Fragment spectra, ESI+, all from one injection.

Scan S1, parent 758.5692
86.0999   14; 137.0683   12; 153.9399   8; 184.0726   100 (C5H15NO4P+); 185.0730   11; 186.0777   12; 195.2476   13; 255.0637   8; 327.2293   9; 346.7652   10; 449.2289   10 (C21H38O8P+); 497.3320   9; 552.9444   9; 615.5286   9; 618.5012   8; 647.4516   11; 660.5265   10 (C37H75NO6P+ loss of C5H6O2); 677.3746   9; 717.4410   9; 739.5186   8; 755.9944   8; 758.5736   31 (precursor)
Lipid: PC 34:2 (C42H80NO8P, [M+H]+). Only the total of carbons and double bonds is known. RT = 12.6 min

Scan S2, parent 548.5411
83.0488   45 (C5H7O+); 101.0726   54; 123.1155   45 (C9H15+); 124.0858   42; 165.1264   57 (C11H17O+); 177.1150   40; 199.9082   40; 220.9050   46; 247.2104   48; 251.1579   41; 264.2686   81 (C18H34N+); 265.2727   71; 281.1174   62; 284.2901   46; 288.1970   100; 309.1224   43; 373.1728   41; 460.4165   46; 487.4393   50; 488.5170   52 (C34H66N+ loss of C2H4O2); 513.4699   42; 545.3667   52
ceramide; Cer 18:1;O2/18:0; C36H71NO3; [M+H-H2O]+. Double-bond positions are not determined. RT = 11.9 min

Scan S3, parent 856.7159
82.9131   6; 101.0587   5 (C5H9O2+); 104.1058   5 (C5H14NO+); 176.9934   6 (C5H6O5P+); 184.0734   100 (C5H15NO4P+); 184.1014   6; 185.0749   13; 195.1005   5 (C11H15O3+); 204.0904   8; 313.2851   5; 321.9576   5; 361.1369   5; 367.2255   5; 435.2586   5; 466.5337   5 (C32H68N+); 471.3491   6; 473.3257   5; 485.4359   5; 489.2758   5; 495.2387   5; 840.5084   5; 856.7172   21 (precursor)
Level 3: PC O-42:2 | C50H98NO7P | [M+H]+. Only the total of carbons and double bonds is known. RT = 8.8 min

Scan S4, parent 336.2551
95.0535   9; 109.1014   10 (C8H13+); 125.0020   11; 125.0842   9; 150.0929   17; 152.1078   15 (C9H14NO+); 157.8490   10; 164.1163   9; 165.1215   10; 169.0941   10; 195.0903   9; 197.0767   9; 211.1297   9; 220.1080   11 (C13H16O3+•); 223.9467   10; 224.1277   100 (C12H18NO3+); 225.1298   32; 238.1098   9; 250.2514   12 (C17H32N+ loss of C3H2O3); 251.1012   12; 303.2751   10; 336.2555   11 (precursor)
Ion formula C20H34NO3+; adduct and structure open. RT = 8.3 min

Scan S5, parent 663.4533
124.0855   8; 128.0742   9; 147.0725   9; 174.1300   11; 220.0988   8; 281.1369   8; 291.2352   8; 383.1411   12 (C22H24O4P+); 439.2030   60 (C26H32O4P+); 440.2080   13; 495.2650   100 (C30H40O4P+); 496.2670   40; 496.3283   8; 497.2765   13; 551.3281   98 (C34H48O4P+); 552.3311   42; 553.3407   13 (C34H50O4P+); 607.3875   45 (C38H56O4P+ loss of C4H8); 608.3960   22 (C38H57O4P+•); 609.3875   12; 661.4721   14; 663.4505   27 (precursor)
C42H63O4P, [M+H]+: Tris(2,4-di-tert-butylphenyl)phosphate or an isomer (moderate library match). CC(C)(C)c1ccc(OP(=O)(Oc2ccc(C(C)(C)C)cc2C(C)(C)C)Oc2ccc(C(C)(C)C)cc2C(C)(C)C)c(C(C)(C)C)c1. RT = 10.5 min

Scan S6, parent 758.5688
87.0990   13; 115.1090   13; 134.9657   10; 137.1336   9; 173.1482   13; 184.0738   100 (C5H15NO4P+); 185.0812   10 (C9H13O4+); 186.0779   9; 195.0118   14; 210.1202   11; 235.1257   9; 262.1897   15; 284.2628   10; 400.9997   12; 431.3404   11 (C27H45NO3+•); 503.3321   12; 619.5258   9 (C39H71O5+); 635.4700   10; 729.3808   10; 755.4427   9; 756.2905   11; 758.5646   27 (precursor)
Lipid: PC 34:2 (C42H80NO8P, [M+H]+). RT = 12.6 min

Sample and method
Source: Pseudomonas aeruginosa
Acquired on: maXis
Sample metadata: strain: PACF08; treatment: no bicarbonate (control)
Title: Bicarbonate and Pseudomonas 3D
Keywords: 3D Microbial culture
Accession: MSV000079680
